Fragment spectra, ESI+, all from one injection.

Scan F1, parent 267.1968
81.0709 19 C6H9+
95.0865 19 C7H11+
109.1024 23 C8H13+
113.0969 12 C7H13O+
119.0863 14 C9H11+
121.1020 20 C9H13+
123.0811 13 C8H11O+
133.1022 13 C10H13+
147.1179 13 C11H15+
151.1118 10
169.0876 11 C9H13O3+ loss of C7H14
203.1806 12 C15H23+ loss of CH2O2 + H2O
213.1639 10
221.1909 15 C15H25O+ loss of CH2O2
231.1755 11 C16H23O+ loss of 2 H2O
239.2019 19 C15H27O2+ loss of CO
249.1861 69 C16H25O2+ loss of H2O
267.1968 100 precursor
Ion formula C16H27O3+; adduct and structure open. Elutes at 13.3 min. Collision energy 25.

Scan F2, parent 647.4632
106.8808 1
147.1170 1
161.8594 1
161.8721 1
291.1151 1
347.1785 4
385.2318 1
441.2936 10
591.4012 1 C38H56O3P+ loss of C4H8
647.4615 100 precursor
Ion C42H64O3P+, likely [M+H]+ of C42H63O3P; structure open. Class: Benzene and substituted derivatives. Elutes at 13.3 min. Collision energy 25.
Ranked candidates for C42H63O3P [M+H]+: 0.42 Irgafos 168, CC(C)(C)c1ccc(OP(Oc2ccc(C(C)(C)C)cc2C(C)(C)C)Oc2ccc(C(C)(C)C)cc2C(C)(C)C)c(C(C)(C)C)c1; 0.03 tris(3,5-ditert-butylphenyl) phosphite, CC(C)(C)c1cc(OP(Oc2cc(C(C)(C)C)cc(C(C)(C)C)c2)Oc2cc(C(C)(C)C)cc(C(C)(C)C)c2)cc(C(C)(C)C)c1; 0.55 something else

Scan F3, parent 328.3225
81.0702 3 C6H9+
90.0921 13 C4H12NO+
95.0860 8 C7H11+
109.1022 4 C8H13+
133.0869 4
218.2002 3
226.2250 3
272.2297 5
275.2006 6
283.1755 2
283.2645 40 C18H35O2+ loss of C2H7N
293.2121 4
311.2228 3
328.3222 100 precursor
Ion formula C20H42NO2+; adduct and structure open. Elutes at 13.4 min. Collision energy 25.
Ranked candidates for C20H41NO2 [M+H]+: 0.25 2-(dimethylamino)ethyl hexadecanoate, CCCCCCCCCCCCCCCC(=O)OCCN(C)C; 0.07 1-(dimethylamino)ethyl hexadecanoate, CCCCCCCCCCCCCCCC(=O)OC(C)N(C)C; 0.06 N-ethyl-N-(2-hydroxyethyl)hexadecanamide, CCCCCCCCCCCCCCCC(=O)N(CC)CCO; 0.62 something else

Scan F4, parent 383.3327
81.0708 4 C6H9+
90.9775 1
95.0866 1 C7H11+
107.0500 1 C7H7O+
109.1018 1 C8H13+
157.1019 1 C12H13+
163.1487 1 C12H19+
164.9212 1
246.9466 1
247.2426 1
365.3226 1 C27H41+ loss of H2O
383.3322 100 precursor
Ion formula C27H43O+; adduct and structure open. Class: Steroids and steroid derivatives. Elutes at 13.4 min. Collision energy 25.

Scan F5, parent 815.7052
86.0974 4 C5H12N+
184.0741 100 C5H15NO4P+
[M+H]+ of SM 42:1;O2, C47H95N2O6P. Elutes at 13.4 min. Collision energy 25.

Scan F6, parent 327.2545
81.0710 25 C6H9+
83.0865 22 C6H11+
95.0866 33 C7H11+
97.1023 20 C7H13+
98.9851 15
109.1019 27 C8H13+
121.1020 10 C9H13+
123.1178 16 C9H15+
127.1126 9 C8H15O+
129.0555 13 C6H9O3+
133.1021 11 C10H13+
137.1332 12 C10H17+
217.1964 16 C16H25+
225.2224 14 C15H29O+
235.2065 14
271.2274 21
295.2274 19
327.2549 100 precursor
Ion formula C19H35O4+; adduct and structure open. Elutes at 13.5 min. Collision energy 25.

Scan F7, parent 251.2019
81.0708 17 C6H9+
93.0707 11 C7H9+
95.0865 24 C7H11+
107.0861 17 C8H11+
109.1018 16 C8H13+
113.0969 10 C7H13O+
121.1023 26 C9H13+
133.1021 15 C10H13+
135.0809 11 C9H11O+
135.1174 13 C10H15+
147.1174 11 C11H15+
149.0964 12 C10H13O+
149.1335 12 C11H17+
191.1803 11 C14H23+ loss of C2H4O2
215.1805 24 C16H23+ loss of 2 H2O
233.1916 30 C16H25O+ loss of H2O
241.9882 10
251.2016 100 precursor
Ion formula C16H27O2+; adduct and structure open. Elutes at 13.5 min. Collision energy 25.

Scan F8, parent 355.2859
81.0709 23 C6H9+
82.9460 8
83.0865 16 C6H11+
95.0867 30 C7H11+
97.1022 19 C7H13+
109.1024 22 C8H13+
111.1177 12 C8H15+
121.1021 8 C9H13+
123.1177 11 C9H15+
135.1182 8 C10H15+
137.1336 9 C10H17+
155.1445 9 C10H19O+
161.1339 8 C12H17+
245.2273 19
263.2383 14 C18H31O+ loss of C3H8O3
299.2599 15 C18H35O3+ loss of C3H4O
308.9008 12
355.2861 100 precursor
Ion formula C21H39O4+; adduct and structure open. Possibly formed in the source. Elutes at 13.5 min. Collision energy 25.

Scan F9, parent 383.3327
81.0708 3 C6H9+
90.9775 1
95.0862 1 C7H11+
107.0498 1 C7H7O+
109.1017 1 C8H13+
157.1022 1 C12H13+
246.9462 1
247.2424 1
365.3223 1 C27H41+ loss of H2O
383.3322 100 precursor
Ion formula C27H43O+; adduct and structure open. Class: Steroids and steroid derivatives. Elutes at 13.5 min. Collision energy 25.

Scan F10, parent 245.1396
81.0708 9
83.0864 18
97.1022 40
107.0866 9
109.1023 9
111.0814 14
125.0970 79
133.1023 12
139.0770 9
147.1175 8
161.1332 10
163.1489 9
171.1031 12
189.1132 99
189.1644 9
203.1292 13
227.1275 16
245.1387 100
Not annotated. Elutes at 13.5 min. Collision energy 25.

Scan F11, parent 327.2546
81.0708 35 C6H9+
83.0864 15 C6H11+
95.0865 31 C7H11+
97.1022 17 C7H13+
98.9853 12
109.1021 30 C8H13+
111.1175 16 C8H15+
121.1019 14 C9H13+
123.1176 17 C9H15+
127.1127 12 C8H15O+
207.2121 16 C15H27+
217.1963 19 C16H25+
225.2224 15 C15H29O+
235.2074 16 C16H27O+ loss of C3H8O3
271.2280 29 C16H31O3+ loss of C3H4O
277.2173 13
295.2279 19
327.2546 100 precursor
Ion formula C19H35O4+; adduct and structure open. Elutes at 13.6 min. Collision energy 25.

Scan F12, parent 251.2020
81.0708 20 C6H9+
93.0707 12 C7H9+
95.0865 24 C7H11+
107.0865 13 C8H11+
109.1022 20 C8H13+
113.0969 8 C7H13O+
119.0862 12 C9H11+
121.1022 20 C9H13+
123.0814 8 C8H11O+
131.0861 12 C10H11+
133.1017 12 C10H13+
135.0812 8 C9H11O+
135.1174 13 C10H15+
149.1330 10 C11H17+
191.1811 8 C14H23+ loss of C2H4O2
215.1803 29 C16H23+ loss of 2 H2O
233.1910 25 C16H25O+ loss of H2O
251.2021 100 precursor
Ion formula C16H27O2+; adduct and structure open. Elutes at 13.6 min. Collision energy 25.

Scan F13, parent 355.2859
81.0706 17 C6H9+
83.0866 22 C6H11+
95.0863 25 C7H11+
97.1021 19 C7H13+
109.1019 26 C8H13+
111.1170 11 C8H15+
121.1016 6 C9H13+
123.1177 10 C9H15+
141.1276 6 C9H17O+
149.1328 9 C11H17+
155.1428 6
230.1013 6
245.2274 11
253.2540 8 C17H33O+
263.2370 16
299.2589 10
308.9020 10
355.2880 100 precursor
Ion formula C21H39O4+; adduct and structure open. Elutes at 13.6 min. Collision energy 25.

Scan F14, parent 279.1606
80.9488 57
81.0709 31 C6H9+
90.9773 8
93.0705 12 C7H9+
95.0864 38 C7H11+
107.0866 14 C8H11+
109.1021 27 C8H13+
121.1022 21 C9H13+
123.1176 19 C9H15+
135.1178 16 C10H15+
137.1329 9 C10H17+
141.1282 9 C9H17O+
149.0240 100 C8H5O3+
149.0966 11 C10H13O+
164.9212 13
219.0577 14
243.2124 20
261.2221 26
Ion formula C16H23O4+; adduct and structure open. Elutes at 13.6 min. Collision energy 25.

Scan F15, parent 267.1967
81.0707 22 C6H9+
93.0707 13 C7H9+
95.0864 30 C7H11+
97.0656 12 C6H9O+
109.0656 13 C7H9O+
109.1019 17 C8H13+
119.0861 16 C9H11+
121.1018 17 C9H13+
123.0809 13 C8H11O+
133.1020 13 C10H13+
147.1172 20 C11H15+
151.1123 11 C10H15O+
169.0862 13
203.1803 23 C15H23+ loss of CH2O2 + H2O
221.1905 15
239.2009 23
249.1860 93 C16H25O2+ loss of H2O
267.1969 100 precursor
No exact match. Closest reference: FA 18:2;O ([M+H]+ 297.2424), shifted by -30.0470 (-C2H6). (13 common, 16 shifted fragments) Likely C16H26O3, observed as [M+H]+. The formula is firmer than the structure. Elutes at 13.6 min. Collision energy 25.

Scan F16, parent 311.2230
81.0710 58 C6H9+
83.0865 23 C6H11+
93.0712 23 C7H9+
95.0864 43 C7H11+
97.1019 24 C7H13+
109.1022 56 C8H13+
121.1020 37 C9H13+
123.1175 34 C9H15+
135.1177 36 C10H15+
142.9393 42
149.1338 24 C11H17+
164.9212 77
247.2070 33 C17H27O+ loss of CH2O2 + H2O
261.2225 23
275.2019 100 C18H27O2+ loss of 2 H2O
279.2335 42
293.2137 92 C18H29O3+ loss of H2O
311.2234 32 precursor
Ion formula C18H31O4+; adduct and structure open. Elutes at 13.6 min. Collision energy 25.

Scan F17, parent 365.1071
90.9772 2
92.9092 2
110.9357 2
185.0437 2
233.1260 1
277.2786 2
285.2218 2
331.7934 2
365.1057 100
No annotation. Elutes at 13.6 min. Collision energy 25.

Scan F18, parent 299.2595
80.9489 49
81.0709 67 C6H9+
83.0865 82 C6H11+
95.0863 100 C7H11+
97.1021 70 C7H13+
109.1022 77 C8H13+
111.1175 36 C8H15+
123.1179 64 C9H15+
133.1021 50 C10H13+
135.1180 38 C10H15+
147.1177 44 C11H15+
161.1334 50 C12H17+
164.9215 42
175.1499 48
245.2281 64 C18H29+ loss of 3 H2O
257.1756 79
263.2365 49
267.1977 35
Ion formula C18H35O3+; adduct and structure open. Elutes at 13.6 min. Collision energy 25.
Ranked candidates for C18H34O3 [M+H]+: 0.07 12-Oxooctadecanoic acid, CCCCCCC(=O)CCCCCCCCCCC(=O)O; 0.03 10-Oxooctadecanoic acid, CCCCCCCCC(=O)CCCCCCCCC(=O)O; 0.90 something else

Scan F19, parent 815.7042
86.0974 4 C5H12N+
184.0742 100 C5H15NO4P+
[M+H]+ of SM 42:1;O2, C47H95N2O6P. Elutes at 13.7 min. Collision energy 25.

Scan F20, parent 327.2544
81.0707 21 C6H9+
83.0867 22 C6H11+
89.0608 10
95.0863 35 C7H11+
97.1022 16 C7H13+
109.1020 22 C8H13+
111.1180 11 C8H15+
123.1174 13 C9H15+
129.0555 13 C6H9O3+
135.1175 10 C10H15+
137.1333 10 C10H17+
147.1176 10 C11H15+
217.1955 20
225.2220 13
235.2069 14 C16H27O+ loss of C3H8O3
271.2275 22
295.2286 17 C18H31O3+ loss of CH4O
327.2542 100 precursor
Ion formula C19H35O4+; adduct and structure open. Elutes at 13.7 min. Collision energy 25.

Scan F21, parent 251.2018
81.0707 17 C6H9+
93.0707 12 C7H9+
95.0863 23 C7H11+
97.0656 10 C6H9O+
99.0818 9 C6H11O+
107.0862 14 C8H11+
109.1019 14 C8H13+
119.0864 12 C9H11+
121.1016 21 C9H13+
133.1015 17 C10H13+
135.0810 13 C9H11O+
135.1172 15 C10H15+
149.0966 12 C10H13O+
149.1333 10 C11H17+
215.1802 27
233.1913 35 C16H25O+ loss of H2O
241.9878 13
251.2022 100 precursor
Ion formula C16H27O2+; adduct and structure open. Elutes at 13.7 min. Collision energy 25.

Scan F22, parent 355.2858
81.0708 16 C6H9+
83.0866 20 C6H11+
90.9775 7
95.0864 28 C7H11+
97.1020 18 C7H13+
109.1022 20 C8H13+
111.1181 8 C8H15+
123.1176 11 C9H15+
127.1128 6 C8H15O+
135.1182 6 C10H15+
161.1339 9 C12H17+
245.2272 13
253.2540 8 C17H33O+
263.2381 18 C18H31O+ loss of C3H8O3
299.2587 7
308.9019 6
310.2835 6
355.2867 100 precursor
Ion formula C21H39O4+; adduct and structure open. Elutes at 13.7 min. Collision energy 25.

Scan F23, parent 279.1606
80.9488 91
81.0708 35 C6H9+
90.9775 15
93.0708 9 C7H9+
95.0864 33 C7H11+
107.0863 16 C8H11+
109.1021 22 C8H13+
121.1019 21 C9H13+
123.1175 14 C9H15+
135.1176 16 C10H15+
137.1331 10 C10H17+
141.1282 9 C9H17O+
149.0240 100 C8H5O3+
149.0968 12 C10H13O+
164.9213 18
219.0578 16
243.2115 17
261.2223 26
Ion formula C16H23O4+; adduct and structure open. Elutes at 13.7 min. Collision energy 25.
Ranked candidates for C16H22O4 [M+H]+: 0.19 Dibutyl phthalate, CCCCOC(=O)c1ccccc1C(=O)OCCCC; 0.81 something else

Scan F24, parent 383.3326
81.0709 3 C6H9+
90.9778 1
95.0864 1 C7H11+
97.1020 1 C7H13+
107.0500 1 C7H7O+
157.1022 1 C12H13+
163.1488 1 C12H19+
164.9218 1
247.2428 1
365.3242 1 C27H41+ loss of H2O
383.3323 100 precursor
Ion formula C27H43O+; adduct and structure open. Class: Steroids and steroid derivatives. Elutes at 13.7 min. Collision energy 25.

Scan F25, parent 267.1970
81.0708 13 C6H9+
95.0862 28 C7H11+
109.1017 17 C8H13+
113.0969 11
119.0864 11 C9H11+
121.1018 12 C9H13+
123.0813 13 C8H11O+
133.1019 14 C10H13+
135.1172 10 C10H15+
137.0967 13 C9H13O+
147.1167 14
151.1121 11 C10H15O+
203.1809 15 C15H23+ loss of CH2O2 + H2O
221.1909 19 C15H25O+ loss of CH2O2
231.1754 12 C16H23O+ loss of 2 H2O
239.2021 22
249.1861 88 C16H25O2+ loss of H2O
267.1969 100 precursor
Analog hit: FA 18:2;O | [M+H]+ | delta -30.0470 | -C2H6. 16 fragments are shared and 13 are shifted. Ion C16H27O3+, neutral C16H26O3. The formula is firmer than the structure. Elutes at 13.7 min. Collision energy 25.

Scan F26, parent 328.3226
81.0708 3 C6H9+
89.0607 3
90.0923 11 C4H12NO+
95.0863 4 C7H11+
109.1023 4 C8H13+
133.0868 2
275.2027 3
283.1726 3
283.2644 44 C18H35O2+ loss of C2H7N
293.2128 7
328.3224 100 precursor
Ion formula C20H42NO2+; adduct and structure open. Elutes at 13.7 min. Collision energy 25.
Ranked candidates for C20H41NO2 [M+H]+: 0.25 2-(dimethylamino)ethyl hexadecanoate, CCCCCCCCCCCCCCCC(=O)OCCN(C)C; 0.07 1-(dimethylamino)ethyl hexadecanoate, CCCCCCCCCCCCCCCC(=O)OC(C)N(C)C; 0.06 N-ethyl-N-(2-hydroxyethyl)hexadecanamide, CCCCCCCCCCCCCCCC(=O)N(CC)CCO; 0.62 something else

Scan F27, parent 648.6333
227.1433 5
252.2702 8 C17H34N+
264.2696 100
282.2805 14 C18H36NO+
612.6130 3
630.6225 12 C42H80NO2+ loss of H2O
Cer 18:1;O2/24:1, C42H81NO3, [M+H]+; ceramide by its class-specific fragments. Elutes at 13.8 min. Collision energy 25.

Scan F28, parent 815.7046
86.0974 5 C5H12N+
184.0741 100 C5H15NO4P+
Level 3: SM 42:1;O2 | C47H95N2O6P | [M+H]+. Only the total of carbons and double bonds is known. Elutes at 13.8 min. Collision energy 25.

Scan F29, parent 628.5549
83.0861 15 C6H11+
89.0605 28
97.1015 16 C7H13+
109.1022 13 C8H13+
133.0866 43
186.8531 14
288.9234 26
313.2756 100 C19H37O3+
327.2576 17 C22H33NO+•
355.0735 31
355.2865 85 C21H39O4+
383.3186 32 C23H43O4+
439.3818 20 C27H51O4+
523.4750 26 C33H63O4+
575.5045 41
582.9368 14
593.5132 70
611.4505 15
Lipid: TG 34:0 (C37H70O6, [M+NH4]+). Elutes at 13.8 min. Collision energy 25.

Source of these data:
Organism or sample type: Mus musculus
MS platform: Thermo Q Exactive Plus Orbitrap
Treatment: high-fat diet
Time: 16 weeks
Genotype: LBP overexpression knock-in (LBP KI/KI)
Method: positive mode, reversed phase C18
Material: liver
Sample: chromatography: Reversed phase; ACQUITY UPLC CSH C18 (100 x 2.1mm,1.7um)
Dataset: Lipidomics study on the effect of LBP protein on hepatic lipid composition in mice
